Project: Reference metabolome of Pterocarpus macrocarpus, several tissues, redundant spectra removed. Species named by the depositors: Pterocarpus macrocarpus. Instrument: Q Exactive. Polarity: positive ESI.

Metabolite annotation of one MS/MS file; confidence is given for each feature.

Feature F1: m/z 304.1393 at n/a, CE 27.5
strong (>30%): 184.0970 [C9H14NO3+ (C4H8O4 lost)] 142.0864 [C7H12NO2+ (C6H10O5 lost)] 97.0290 [C5H5O2+] 85.0291 [C4H5O2+] 69.0707 [C5H9+]
medium (5-30%): 250.1078 [C13H16NO4+ (3 H2O lost)] 208.0966 [C11H14NO3+ (C2H8O4 lost)] 145.0496 [C6H9O4+ (C7H13NO3 lost)] 127.0392 [C6H7O3+ (C7H15NO4 lost)] 123.0444 [C7H7O2+ (C6H15NO5 lost)] 114.0917 [C6H12NO+ (C7H10O6 lost)] 109.0289 [C6H5O2+ (C7H17NO5 lost)] 103.0396 [C4H7O3+] 97.0653 [C6H9O+] 86.0243 [C3H4NO2+] 81.0341 [C5H5O+] 71.0863 [C5H11+] 69.0343 [C4H5O+] 60.0453 [C2H6NO+]
weak (<5%): 304.1398 [precursor] 230.0533 223.0752 220.0973 156.1023 153.0185 138.0916 [C8H12NO+ (C5H10O6 lost)] 138.0267 99.0447 96.0814 [C6H10N+] 84.0452 [C4H6NO+] 73.0291 70.9936 61.0291 [C2H5O2+] 57.0343 [C3H5O+] 55.0188 53.0395
ID: Composition C13H22NO7+; not identified further.

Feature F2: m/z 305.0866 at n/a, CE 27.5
strong (>30%): 85.0291 [C4H5O2+] 83.0499 [C5H7O+]
medium (5-30%): 269.0659 [C12H13O7+ (2 H2O lost)] 259.0811 [C11H15O7+ (CH2O2 lost)] 201.0393 [C8H9O6+ (C4H8O3 lost)] 187.0239 [C7H7O6+ (C5H10O3 lost)] 183.0287 [C8H7O5+ (C4H10O4 lost)] 165.0183 [C8H5O4+ (C4H12O5 lost)] 159.0290 [C6H7O5+ (C6H10O4 lost)] 157.0498 [C7H9O4+ (C5H8O5 lost)] 147.0652 [C6H11O4+ (C6H6O5 lost)] 141.0184 [C6H5O4+ (C6H12O5 lost)] 129.0548 [C6H9O3+ (C6H8O6 lost)] 125.0235 [C6H5O3+ (C6H12O6 lost)] 113.0599 [C6H9O2+ (C6H8O7 lost)] 113.0238 [C5H5O3+ (C7H12O6 lost)] 111.0446 [C6H7O2+ (C6H10O7 lost)] 107.0860 [C8H11+ (C4H6O9 lost)] 97.0291 [C5H5O2+] 95.0863 [C7H11+] 95.0499 [C6H7O+] 93.0704 [C7H9+] 91.0547 [C7H7+] 81.0705 [C6H9+] 81.0341 [C5H5O+] 79.0548 [C6H7+] 75.0449 [C3H7O2+] 73.0293 [C3H5O2+] 71.0500 [C4H7O+] 71.0137 [C3H3O2+] 69.0706 [C5H9+] 69.0343 [C4H5O+] 67.0552 [C5H7+] 57.0344 [C3H5O+] 55.0552 [C4H7+]
weak (<5%): 305.0876 [precursor]
ID: Composition C12H17O9+; not identified further.

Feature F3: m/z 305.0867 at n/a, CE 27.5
strong (>30%): 85.0291 [C4H5O2+] 83.0498 [C5H7O+]
medium (5-30%): 287.1640 273.1846 201.0390 [C8H9O6+ (C4H8O3 lost)] 159.0290 [C6H7O5+ (C6H10O4 lost)] 157.0498 [C7H9O4+ (C5H8O5 lost)] 145.1011 131.0858 [C10H11+ (C2H6O9 lost)] 129.0547 [C6H9O3+ (C6H8O6 lost)] 125.0964 [C8H13O+ (C4H4O8 lost)] 119.0856 [C9H11+ (C3H6O9 lost)] 113.0601 [C6H9O2+ (C6H8O7 lost)] 111.0445 [C6H7O2+ (C6H10O7 lost)] 109.0650 [C7H9O+ (C5H8O8 lost)] 107.0859 [C8H11+ (C4H6O9 lost)] 107.0494 [C7H7O+ (C5H10O8 lost)] 105.0703 [C8H9+] 97.0289 [C5H5O2+] 95.0861 [C7H11+] 95.0496 [C6H7O+] 93.0704 [C7H9+] 91.0546 [C7H7+] 81.0706 [C6H9+] 81.0341 [C5H5O+] 79.0549 [C6H7+] 75.0447 [C3H7O2+] 73.0291 [C3H5O2+] 71.0498 [C4H7O+] 71.0134 [C3H3O2+] 69.0706 [C5H9+] 69.0343 [C4H5O+] 67.0551 [C5H7+] 57.0344 [C3H5O+] 55.0551 [C4H7+] 55.0187 [C3H3O+]
ID: Composition C12H17O9+; not identified further.

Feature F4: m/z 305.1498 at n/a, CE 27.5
strong (>30%): 164.0708 [C9H10NO2+ (C7H11NO2 lost)] 136.0759 [C8H10NO+ (C8H11NO3 lost)]
medium (5-30%): 182.0815 [C9H12NO3+ (C7H9NO lost)] 152.0709 [C8H10NO2+ (C8H11NO2 lost)] 124.0761 [C7H10NO+ (C9H11NO3 lost)] 93.0705 [C7H9+]
weak (<5%): 305.1487 [precursor] 287.1390 [C16H19N2O3+ (H2O lost)] 170.0816 [C8H12NO3+ (C8H9NO lost)] 161.1327 140.0707 135.1170 133.1013 126.0555 122.0605 121.1013 119.0862 109.1016 108.0814 107.0861 105.0704 97.0654 96.0814 95.0861 95.0498 91.0548 [C7H7+] 81.0706 [C6H9+] 79.0550 69.0707 67.0552 55.0551 53.0394
ID: Composition C16H21N2O4+; not identified further.

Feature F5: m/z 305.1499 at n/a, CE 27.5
strong (>30%): 164.0708 [C9H10NO2+ (C7H11NO2 lost)] 136.0759 [C8H10NO+ (C8H11NO3 lost)]
medium (5-30%): 182.0815 [C9H12NO3+ (C7H9NO lost)] 152.0708 [C8H10NO2+ (C8H11NO2 lost)] 124.0760 [C7H10NO+ (C9H11NO3 lost)]
weak (<5%): 305.1489 [precursor] 287.1395 [C16H19N2O3+ (H2O lost)] 170.0817 140.0705 135.1170 133.1015 123.1171 122.0605 121.1014 109.1017 108.0813 107.0862 105.0704 97.0652 95.0861 95.0498 93.0705 [C7H9+] 91.0549 [C7H7+] 81.0707 79.0548 70.0336 69.0708 67.0551
ID: Composition C16H21N2O4+; not identified further. Likely class: Pyridines and derivatives.

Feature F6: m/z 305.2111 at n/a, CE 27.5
strong (>30%): 305.2112 [precursor]
medium (5-30%): 273.1854 [C18H25O2+ (CH4O lost)] 147.0804 [C10H11O+ (C9H18O2 lost)] 145.1011 [C11H13+ (C8H16O3 lost)] 133.0652 [C9H9O+ (C10H20O2 lost)] 131.0857 [C10H11+ (C9H18O3 lost)] 125.0964 [C8H13O+ (C11H16O2 lost)] 119.0860 [C9H11+ (C10H18O3 lost)] 117.0704 [C9H9+ (C10H20O3 lost)] 107.0860 [C8H11+ (C11H18O3 lost)] 107.0492 [C7H7O+ (C12H22O2 lost)] 105.0704 [C8H9+] 97.1018 [C7H13+] 95.0861 [C7H11+] 93.0705 [C7H9+] 91.0549 [C7H7+] 83.0861 [C6H11+] 81.0706 [C6H9+] 79.0550 [C6H7+] 67.0551 [C5H7+] 55.0551 [C4H7+]
weak (<5%): 203.1268 161.0965 [C11H13O+ (C8H16O2 lost)] 157.1013 [C12H13+ (C7H16O3 lost)] 149.0964 [C10H13O+ (C9H16O2 lost)] 143.0856 [C11H11+ (C8H18O3 lost)] 135.0802 [C9H11O+ (C10H18O2 lost)] 133.1014 [C10H13+ (C9H16O3 lost)] 129.0699 [C10H9+ (C9H20O3 lost)] 123.0807 [C8H11O+ (C11H18O2 lost)] 121.1015 [C9H13+ (C10H16O3 lost)] 121.0650 [C8H9O+ (C11H20O2 lost)] 109.0652 [C7H9O+ (C12H20O2 lost)] 95.0499 [C6H7O+] 69.0707 [C5H9+] 55.0186 [C3H3O+]
ID: Composition C19H29O3+; not identified further.

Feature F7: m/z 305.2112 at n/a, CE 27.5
strong (>30%): 95.0498 [C6H7O+] 67.0551 [C5H7+]
medium (5-30%): 305.2114 [precursor] 273.1851 [C18H25O2+ (CH4O lost)] 147.0806 [C10H11O+ (C9H18O2 lost)] 145.1013 [C11H13+ (C8H16O3 lost)] 135.1169 [C10H15+ (C9H14O3 lost)] 133.1012 [C10H13+ (C9H16O3 lost)] 131.0857 [C10H11+ (C9H18O3 lost)] 121.0651 [C8H9O+ (C11H20O2 lost)] 119.0861 [C9H11+ (C10H18O3 lost)] 107.0861 [C8H11+ (C11H18O3 lost)] 107.0495 [C7H7O+ (C12H22O2 lost)] 105.0704 [C8H9+] 95.0862 [C7H11+] 93.0705 [C7H9+] 91.0549 [C7H7+] 85.1019 [C6H13+] 81.0706 [C6H9+] 79.0550 [C6H7+] 71.0863 [C5H11+] 69.0707 [C5H9+] 57.0708 [C4H9+] 55.0552 [C4H7+]
weak (<5%): 201.1064 143.0855 [C11H11+ (C8H18O3 lost)] 137.0600 133.0652 121.1014 [C9H13+ (C10H16O3 lost)] 117.0703 [C9H9+ (C10H20O3 lost)] 109.1016 109.0652 106.0656 97.0651 [C6H9O+] 65.0395 [C5H5+] 59.0501 [C3H7O+]
ID: Composition C19H29O3+; not identified further.

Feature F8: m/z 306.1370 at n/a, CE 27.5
strong (>30%): 185.1175 [C10H17O3+ (C3H7NO2S lost)] 176.1436 [C12H18N+ (CH6O5S lost)] 167.1068 [C10H15O2+ (C3H9NO3S lost)] 149.0963 [C10H13O+ (C3H11NO4S lost)] 122.0274 [C3H8NO2S+ (C10H16O3 lost)] 85.0291 [C4H5O2+]
medium (5-30%): 306.1372 [precursor] 288.1264 [C13H22NO4S+ (H2O lost)] 270.1150 217.0896 [C10H17O3S+ (C3H7NO2 lost)] 189.0949 [C9H17O2S+ (C4H7NO3 lost)] 146.0269 [C5H8NO2S+ (C8H16O3 lost)] 132.0808 [C9H10N+ (C4H14O5S lost)] 131.0857 [C10H11+ (C3H13NO5S lost)] 121.1015 [C9H13+ (C4H11NO5S lost)] 121.0652 [C8H9O+ (C5H15NO4S lost)] 118.0655 [C8H8N+ (C5H16O5S lost)] 113.0601 [C6H9O2+ (C7H15NO3S lost)] 111.0445 [C6H7O2+ (C7H17NO3S lost)] 105.0008 [C3H5O2S+] 99.0810 [C6H11O+] 97.0290 [C5H5O2+] 95.0862 [C7H11+] 93.0705 [C7H9+] 91.0548 [C7H7+] 86.9908 [C3H3OS+] 81.0707 [C6H9+] 79.0549 [C6H7+] 76.0223 [C2H6NS+] 71.0863 [C5H11+] 69.0707 [C5H9+] 69.0343 [C4H5O+] 67.0551 [C5H7+] 58.9959 [C2H3S+] 57.0708 [C4H9+] 55.0551 [C4H7+]
ID: Likely formula C13H23NO5S ([M+H]+, ion C13H24NO5S+). Likely class: Carboxylic acids and derivatives.

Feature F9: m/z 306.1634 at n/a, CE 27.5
strong (>30%): 201.1058 [C9H17N2OS+ (C7H7N lost)] 116.0533 [C5H10NS+ (C11H14N2O lost)] 106.0656 [C7H8N+] 57.0708 [C4H9+]
medium (5-30%): 306.1629 [precursor] 145.0431 [C5H9N2OS+ (C11H15N lost)] 95.0499 86.0607 [C4H8NO+] 59.9912 [CH2NS+]
weak (<5%): 274.1887 250.1015 [C12H16N3OS+ (C4H8 lost)] 208.0529 137.0592 119.0864 105.0705 102.0376 [C4H8NS+] 96.0534 93.0705 91.0549 81.0707 79.0550 69.0707 68.0584 67.0551
ID: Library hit: buprofezin; C16H23N3OS; [M+H]+; CC(C)N1C(=O)N(c2ccccc2)CSC1=NC(C)(C)C.

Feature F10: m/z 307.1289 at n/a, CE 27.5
strong (>30%): 307.1288 [precursor]
medium (5-30%): 289.1182 [C15H17N2O4+ (H2O lost)] 265.1183 [C13H17N2O4+ (C2H2O lost)] 247.1080 [C13H15N2O3+ (C2H4O2 lost)] 229.0971 [C13H13N2O2+ (C2H6O3 lost)] 178.0864 [C10H12NO2+ (C5H7NO3 lost)]
weak (<5%): 272.0927 [C15H14NO4+ (H2O + NH3 lost)] 271.1083 [C15H15N2O3+ (2 H2O lost)] 262.1073 [C14H16NO4+ (CH3NO lost)] 244.0973 [C14H14NO3+ (CH5NO2 lost)] 243.1135 [C14H15N2O2+ (CH2O2 + H2O lost)] 230.0815 [C13H12NO3+ (C2H7NO2 lost)] 226.0867 [C14H12NO2+ (CH7NO3 lost)] 220.0970 [C12H14NO3+ (C3H5NO2 lost)] 219.1131 [C12H15N2O2+ (C3H4O3 lost)] 219.0775 [C11H11N2O3+ (C4H8O2 lost)] 216.1031 [C13H14NO2+ (C2H5NO3 lost)] 206.0817 [C11H12NO3+ (C4H7NO2 lost)] 205.0966 202.0863 [C12H12NO2+ (C3H7NO3 lost)] 201.1028 [C12H13N2O+ (C3H6O4 lost)] 198.0916 [C13H12NO+ (C2H7NO4 lost)] 188.0708 [C11H10NO2+ (C4H9NO3 lost)] 184.0758 [C12H10NO+ (C3H9NO4 lost)] 177.1022 [C10H13N2O+ (C5H6O4 lost)] 174.0915 [C11H12NO+ (C4H7NO4 lost)] 168.0654 [C8H10NO3+ (C7H9NO2 lost)] 160.0764 [C10H10NO+ (C5H9NO4 lost)] 140.0708 [C7H10NO2+ (C8H9NO3 lost)] 136.0757 [C8H10NO+ (C7H9NO4 lost)] 135.0806 [C9H11O+ (C6H8N2O4 lost)] 122.0604 [C7H8NO+ (C8H11NO4 lost)] 107.0858 [C8H11+] 105.0704 [C8H9+] 97.0654 [C6H9O+] 55.0187 [C3H3O+]
ID: Composition C15H19N2O5+; not identified further.

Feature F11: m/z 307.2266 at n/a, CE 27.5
strong (>30%): 307.2270 [precursor] 289.1804 275.2007 [C18H27O2+ (CH4O lost)] 149.0963 [C10H13O+ (C9H18O2 lost)] 131.0857 [C10H11+ (C9H20O3 lost)] 125.0965 [C8H13O+ (C11H18O2 lost)] 121.0650 [C8H9O+ (C11H22O2 lost)] 119.0858 [C9H11+ (C10H20O3 lost)] 109.0654 [C7H9O+ (C12H22O2 lost)] 107.0860 [C8H11+] 107.0496 [C7H7O+] 105.0704 [C8H9+] 95.0861 [C7H11+] 95.0498 [C6H7O+] 93.0705 [C7H9+] 91.0549 [C7H7+] 83.0498 [C5H7O+] 81.0706 [C6H9+] 79.0550 [C6H7+] 69.0707 [C5H9+] 67.0551 [C5H7+] 55.0551 [C4H7+]
medium (5-30%): 219.1381 [C14H19O2+ (C5H12O lost)] 163.1121 [C11H15O+ (C8H16O2 lost)] 163.0754 [C10H11O2+ (C9H20O lost)] 145.1014 [C11H13+ (C8H18O3 lost)] 135.0805 [C9H11O+ (C10H20O2 lost)] 133.1014 [C10H13+ (C9H18O3 lost)] 121.1012 [C9H13+ (C10H18O3 lost)] 117.0704 [C9H9+ (C10H22O3 lost)] 109.1017 [C8H13+ (C11H18O3 lost)] 97.1019 [C7H13+] 97.0652 [C6H9O+] 83.0863 [C6H11+] 57.0344 [C3H5O+] 55.0188 [C3H3O+]
ID: Composition C19H31O3+; not identified further.
Ranked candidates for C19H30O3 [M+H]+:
- CCC=CCC1C(=O)C=CC1CCCCCCCC(=O)OC (0.10)
- not listed (0.90)

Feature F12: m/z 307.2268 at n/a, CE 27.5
strong (>30%): 307.2267 [precursor] 275.2007 [C18H27O2+ (CH4O lost)] 119.0858 [C9H11+ (C10H20O3 lost)] 105.0704 [C8H9+] 93.0704 [C7H9+] 91.0548 [C7H7+]
medium (5-30%): 257.1903 [C18H25O+ (CH6O2 lost)] 239.1799 [C18H23+ (CH8O3 lost)] 165.1278 [C11H17O+ (C8H14O2 lost)] 163.1118 [C11H15O+ (C8H16O2 lost)] 159.1171 [C12H15+ (C7H16O3 lost)] 151.1120 [C10H15O+ (C9H16O2 lost)] 149.0964 [C10H13O+ (C9H18O2 lost)] 147.1169 [C11H15+ (C8H16O3 lost)] 145.1013 [C11H13+ (C8H18O3 lost)] 137.0961 [C9H13O+ (C10H18O2 lost)] 135.0807 [C9H11O+ (C10H20O2 lost)] 133.1014 [C10H13+ (C9H18O3 lost)] 131.0856 [C10H11+ (C9H20O3 lost)] 123.0807 [C8H11O+ (C11H20O2 lost)] 121.1014 [C9H13+ (C10H18O3 lost)] 121.0655 [C8H9O+ (C11H22O2 lost)] 117.0703 [C9H9+ (C10H22O3 lost)] 109.1016 [C8H13+ (C11H18O3 lost)] 109.0653 [C7H9O+ (C12H22O2 lost)] 107.0860 [C8H11+] 97.0654 [C6H9O+] 95.0861 [C7H11+] 95.0498 [C6H7O+] 83.0862 [C6H11+] 81.0706 [C6H9+] 79.0549 [C6H7+] 71.0499 [C4H7O+] 69.0707 [C5H9+] 67.0551 [C5H7+] 55.0551 [C4H7+]
ID: Composition C19H31O3+; not identified further.
Ranked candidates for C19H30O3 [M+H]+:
- CCC=CCC1C(=O)C=CC1CCCCCCCC(=O)OC (0.10)
- not listed (0.90)

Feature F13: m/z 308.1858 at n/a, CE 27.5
strong (>30%): 308.1853 [precursor]
medium (5-30%): 290.1752 [C17H24NO3+ (H2O lost)] 262.1799 [C16H24NO2+ (CH2O2 lost)] 262.1437 [C15H20NO3+ (C2H6O lost)] 259.0965 180.1022 [C10H14NO2+ (C7H12O2 lost)] 164.0708 [C9H10NO2+ (C8H16O2 lost)] 148.1122 [C10H14N+ (C7H12O4 lost)] 147.0441 [C9H7O2+ (C8H19NO2 lost)] 139.0391 [C7H7O3+ (C10H19NO lost)] 135.0443 [C8H7O2+ (C9H19NO2 lost)] 134.0965 [C9H12N+ (C8H14O4 lost)] 120.0812 [C8H10N+ (C9H16O4 lost)] 100.1126 [C6H14N+] 97.0654 [C6H9O+] 91.0548 [C7H7+] 84.0451 [C4H6NO+] 81.0706 [C6H9+] 79.0550 [C6H7+] 76.0223 70.0659 [C4H8N+] 69.0707 [C5H9+] 67.0551 [C5H7+] 55.0552 [C4H7+]
weak (<5%): 277.1078 231.1021 [C14H15O3+ (C3H11NO lost)] 181.0498 [C9H9O4+ (C8H17N lost)] 179.0481 178.0865 [C10H12NO2+ (C7H14O2 lost)] 165.0790 [C9H11NO2+•] 162.0222 136.0759 [C8H10NO+ (C9H16O3 lost)] 114.0552 [C5H8NO2+ (C12H18O2 lost)] 111.0446 [C6H7O2+ (C11H19NO2 lost)] 108.0813 [C7H10N+] 93.0704 [C7H9+]
ID: Composition C17H26NO4+; not identified further.
Ranked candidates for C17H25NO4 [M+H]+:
- CCCCCC=CCNC(Cc1ccc(O)c(O)c1)C(=O)O (in silico) (0.09)
- 9-Methylstreptimidone, CC=CC(C)=CC(C)C(=O)CC(O)CC1CC(=O)NC(=O)C1 (0.05)
- Tyr-C8:0, CCCCCCCC(=O)NC(Cc1ccc(O)cc1)C(=O)O (0.05)
- not listed (0.81)

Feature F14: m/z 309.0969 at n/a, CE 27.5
strong (>30%): 147.0441 [C9H7O2+ (C6H10O5 lost)]
medium (5-30%): 291.0863 [C15H15O6+ (H2O lost)] 119.0495 [C8H7O+ (C7H10O6 lost)] 91.0548 [C7H7+] 81.0342 [C5H5O+]
weak (<5%): 165.0547 127.0391 109.0289 [C6H5O2+] 99.0445 97.0653 97.0288 95.0496 85.0291 [C4H5O2+] 69.0343 [C4H5O+] 65.0394 57.0343 53.0394
ID: Composition C15H17O7+; not identified further. Likely class: Cinnamic acids and derivatives.

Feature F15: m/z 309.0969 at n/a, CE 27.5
strong (>30%): 147.0442 [C9H7O2+ (C6H10O5 lost)]
medium (5-30%): 119.0495 [C8H7O+ (C7H10O6 lost)] 91.0548 [C7H7+] 81.0343 [C5H5O+]
weak (<5%): 309.0992 [precursor] 291.0862 [C15H15O6+ (H2O lost)] 165.0547 127.0394 123.0443 120.0811 109.0288 97.0291 95.0497 85.0291 [C4H5O2+] 69.0344 65.0394
ID: Composition C15H17O7+; not identified further. Likely class: Cinnamic acids and derivatives.

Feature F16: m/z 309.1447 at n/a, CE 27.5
strong (>30%): 309.1448 [precursor] 154.0864 [C8H12NO2+ (C7H9NO3 lost)] 147.0442 [C9H7O2+ (C6H14N2O3 lost)] 136.0759 [C8H10NO+ (C7H11NO4 lost)] 110.0605 [C6H8NO+ (C9H13NO4 lost)]
medium (5-30%): 292.1178 [C15H18NO5+ (NH3 lost)] 274.1075 [C15H16NO4+ (H2O + NH3 lost)] 208.0289 177.0546 [C10H9O3+ (C5H12N2O2 lost)] 156.0657 [C7H10NO3+ (C8H11NO2 lost)] 152.0706 [C8H10NO2+ (C7H11NO3 lost)] 138.0551 [C7H8NO2+ (C8H13NO3 lost)] 124.0760 [C7H10NO+ (C8H11NO4 lost)] 119.0496 [C8H7O+ (C7H14N2O4 lost)] 96.0451 [C5H6NO+] 95.0497 [C6H7O+] 91.0549 [C7H7+] 82.0657 [C5H8N+] 81.0342 [C5H5O+] 69.0343 [C4H5O+] 67.0551 [C5H7+]
weak (<5%): 291.1335 291.0864 273.1238 246.1122 [C14H16NO3+ (CH5NO2 lost)] 207.0655 200.1075 165.0548 149.0602 137.0600 97.0289 93.0339 85.0291 72.0815 70.0660 69.0707
ID: Composition C15H21N2O5+; not identified further.

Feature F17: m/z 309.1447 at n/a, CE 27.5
strong (>30%): 309.1445 [precursor] 154.0864 [C8H12NO2+ (C7H9NO3 lost)] 147.0442 [C9H7O2+ (C6H14N2O3 lost)] 136.0759 [C8H10NO+ (C7H11NO4 lost)] 110.0605 [C6H8NO+ (C9H13NO4 lost)]
medium (5-30%): 292.1179 [C15H18NO5+ (NH3 lost)] 274.1073 [C15H16NO4+ (H2O + NH3 lost)] 208.0290 177.0548 [C10H9O3+ (C5H12N2O2 lost)] 156.0658 [C7H10NO3+ (C8H11NO2 lost)] 138.0551 [C7H8NO2+ (C8H13NO3 lost)] 124.0760 [C7H10NO+ (C8H11NO4 lost)] 119.0495 [C8H7O+ (C7H14N2O4 lost)] 96.0450 [C5H6NO+] 95.0497 [C6H7O+] 91.0548 [C7H7+] 82.0659 [C5H8N+] 81.0343 [C5H5O+] 67.0551 [C5H7+]
weak (<5%): 291.1334 291.0874 273.1235 246.1126 [C14H16NO3+ (CH5NO2 lost)] 207.0652 152.0708 [C8H10NO2+ (C7H11NO3 lost)] 149.0601 137.0598 [C8H9O2+ (C7H12N2O3 lost)] 126.0554 109.0287 97.0291 93.0341 85.0291 72.0815 69.0707 69.0343 [C4H5O+] 53.0394
ID: Composition C15H21N2O5+; not identified further.

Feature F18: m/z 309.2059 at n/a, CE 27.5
strong (>30%): 291.1956 [C18H27O3+ (H2O lost)] 135.0806 [C9H11O+ (C9H18O3 lost)] 113.0601 [C6H9O2+ (C12H20O2 lost)] 109.0652 [C7H9O+] 95.0498 [C6H7O+] 85.0655 [C5H9O+] 57.0344 [C3H5O+]
medium (5-30%): 273.1852 [C18H25O2+ (2 H2O lost)] 217.1586 [C15H21O+ (C3H8O3 lost)] 161.0966 [C11H13O+ (C7H16O3 lost)] 149.0963 [C10H13O+ (C8H16O3 lost)] 145.1015 [C11H13+ (C7H16O4 lost)] 143.0858 [C11H11+ (C7H18O4 lost)] 133.1016 [C10H13+ (C8H16O4 lost)] 131.0857 [C10H11+ (C8H18O4 lost)] 121.1021 [C9H13+ (C9H16O4 lost)] 119.0859 [C9H11+ (C9H18O4 lost)] 117.0705 [C9H9+ (C9H20O4 lost)] 107.0861 [C8H11+] 107.0496 [C7H7O+] 105.0704 [C8H9+] 95.0861 [C7H11+] 93.0706 [C7H9+] 91.0548 [C7H7+] 81.0707 [C6H9+] 79.0551 [C6H7+] 69.9230 67.0551 [C5H7+] 55.0550 [C4H7+]
weak (<5%): 255.1750 [C18H23O+ (3 H2O lost)] 159.1169 [C12H15+ (C6H14O4 lost)] 147.0797 111.0446 93.0652 83.0863 55.0187 [C3H3O+]
ID: Composition C18H29O4+; not identified further.
Ranked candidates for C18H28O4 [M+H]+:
- 9-L1-PhytoP (LMFA02030005), CCC1=C(C=CC(O)CCCCCCCC(=O)O)CCC1=O (0.11)
- not listed (0.89)
